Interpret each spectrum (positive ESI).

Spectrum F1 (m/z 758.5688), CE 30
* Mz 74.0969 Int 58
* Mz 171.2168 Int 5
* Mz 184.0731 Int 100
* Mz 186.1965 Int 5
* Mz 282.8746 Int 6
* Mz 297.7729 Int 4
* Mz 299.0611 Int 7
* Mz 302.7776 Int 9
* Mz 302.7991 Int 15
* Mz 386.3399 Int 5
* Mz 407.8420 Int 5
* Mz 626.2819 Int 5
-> [M+H]+ of PC 34:2, C42H80NO8P. RT = 15.3 min.
Fragment ions: 184.0731: C5H15NO4P+ | 74.0969: C4H12N+

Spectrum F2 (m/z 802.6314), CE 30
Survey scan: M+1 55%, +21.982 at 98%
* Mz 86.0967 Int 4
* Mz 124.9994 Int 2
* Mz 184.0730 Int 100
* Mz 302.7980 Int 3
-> phosphatidylcholine; PC 37:1; C45H88NO8P; [M+H]+. Only the total of carbons and double bonds is known. RT = 15.3 min.
Fragment ions: 184.0730: C5H15NO4P+

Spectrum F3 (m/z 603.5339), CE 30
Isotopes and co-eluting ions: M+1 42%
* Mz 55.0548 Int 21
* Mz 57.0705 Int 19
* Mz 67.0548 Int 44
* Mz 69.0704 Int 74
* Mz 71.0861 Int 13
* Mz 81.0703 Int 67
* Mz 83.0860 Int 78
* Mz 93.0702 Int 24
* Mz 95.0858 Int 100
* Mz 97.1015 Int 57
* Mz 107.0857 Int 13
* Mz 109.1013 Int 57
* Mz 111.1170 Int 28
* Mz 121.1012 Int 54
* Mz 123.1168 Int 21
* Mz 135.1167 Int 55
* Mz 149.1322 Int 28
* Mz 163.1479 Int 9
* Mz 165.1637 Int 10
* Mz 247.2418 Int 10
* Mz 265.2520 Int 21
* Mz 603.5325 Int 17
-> Likely formula C39H72O5 ([M+H-H2O]+, ion C39H71O4+). RT = 15.3 min.
Fragment ions: 603.5325: precursor | 247.2418: C18H31+ | 165.1637: C12H21+ | 163.1479: C12H19+ | 149.1322: C11H17+ | 135.1167: C10H15+ | 123.1168: C9H15+ | 121.1012: C9H13+ | 111.1170: C8H15+ | 109.1013: C8H13+ | 107.0857: C8H11+ | 97.1015: C7H13+ | 95.0858: C7H11+ | 93.0702: C7H9+ | 83.0860: C6H11+ | 81.0703: C6H9+ | 71.0861: C5H11+ | 69.0704: C5H9+ | 67.0548: C5H7+ | 57.0705: C4H9+ | 55.0548: C4H7+

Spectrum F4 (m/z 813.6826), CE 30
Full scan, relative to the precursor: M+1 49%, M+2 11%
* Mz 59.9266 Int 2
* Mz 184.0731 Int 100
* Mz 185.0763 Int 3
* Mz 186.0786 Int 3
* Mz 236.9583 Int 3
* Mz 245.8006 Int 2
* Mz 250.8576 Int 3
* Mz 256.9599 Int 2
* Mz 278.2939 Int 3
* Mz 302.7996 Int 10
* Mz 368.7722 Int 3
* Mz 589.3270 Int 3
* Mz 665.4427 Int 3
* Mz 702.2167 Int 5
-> Lipid: SM 42:2;O2 (C47H93N2O6P, [M+H]+). RT = 15.3 min.
Fragment ions: 184.0731: C5H15NO4P+

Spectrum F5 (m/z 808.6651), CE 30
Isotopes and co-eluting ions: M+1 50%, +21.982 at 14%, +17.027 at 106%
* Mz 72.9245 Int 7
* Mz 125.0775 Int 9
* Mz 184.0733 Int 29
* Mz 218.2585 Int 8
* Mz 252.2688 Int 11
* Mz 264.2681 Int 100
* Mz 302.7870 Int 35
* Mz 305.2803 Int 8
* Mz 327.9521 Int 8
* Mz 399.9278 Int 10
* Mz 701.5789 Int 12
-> [M+H]+ of HexCer 18:1;O2/24:2, C48H89NO8 (rule-based lipid annotation). RT = 15.3 min.
Fragment ions: 252.2688: C17H34N+

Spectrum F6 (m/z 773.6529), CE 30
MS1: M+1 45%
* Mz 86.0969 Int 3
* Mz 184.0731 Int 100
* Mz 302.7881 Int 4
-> SM 39:1;O2, C44H89N2O6P, [M+H]+; sphingomyelin by its class-specific fragments. RT = 15.3 min.
Fragment ions: 184.0731: C5H15NO4P+

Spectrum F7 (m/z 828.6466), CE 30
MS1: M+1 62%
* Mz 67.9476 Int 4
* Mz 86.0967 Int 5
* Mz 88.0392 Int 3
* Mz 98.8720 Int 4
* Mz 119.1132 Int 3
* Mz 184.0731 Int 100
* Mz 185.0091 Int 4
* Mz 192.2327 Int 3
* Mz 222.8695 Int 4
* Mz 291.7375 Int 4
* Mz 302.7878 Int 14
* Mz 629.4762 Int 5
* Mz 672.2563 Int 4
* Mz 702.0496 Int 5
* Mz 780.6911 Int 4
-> The ion is C47H91NO8P+. RT = 15.3 min.
Fragment ions: 184.0731: C5H15NO4P+ | 86.0967: C5H12N+

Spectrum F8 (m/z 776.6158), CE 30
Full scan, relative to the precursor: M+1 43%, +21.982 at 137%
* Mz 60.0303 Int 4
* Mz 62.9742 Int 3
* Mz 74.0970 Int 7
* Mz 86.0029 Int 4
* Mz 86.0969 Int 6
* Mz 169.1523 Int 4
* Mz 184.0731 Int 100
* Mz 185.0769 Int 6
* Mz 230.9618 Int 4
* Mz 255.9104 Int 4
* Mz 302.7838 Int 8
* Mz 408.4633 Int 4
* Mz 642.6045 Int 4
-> Level 3: PC 35:0 | C43H86NO8P | [M+H]+. Sum composition; the individual chains are not resolved. RT = 15.4 min.
Fragment ions: 642.6045: C39H80NO5+ (C4H7O3P lost) | 184.0731: C5H15NO4P+ | 86.0969: C5H12N+ | 74.0970: C4H12N+

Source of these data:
MS platform: Thermo Q Exactive HF-X Orbitrap
Preparation in this study: Cells treated 24 h, MTBE/methanol lipid extraction with SPLASH LIPIDOMIX internal standard; reversed phase C30 LC, Q Exactive HF-X, polarity switching, MS 200-1400 m/z.
This injection: run type: pooled QC; method: data-dependent MS2, positive mode; material: Hep3B Cells; chromatography: Reversed phase; Thermo Accucore C30 (150 x 2.1mm,2.6um)
Dataset: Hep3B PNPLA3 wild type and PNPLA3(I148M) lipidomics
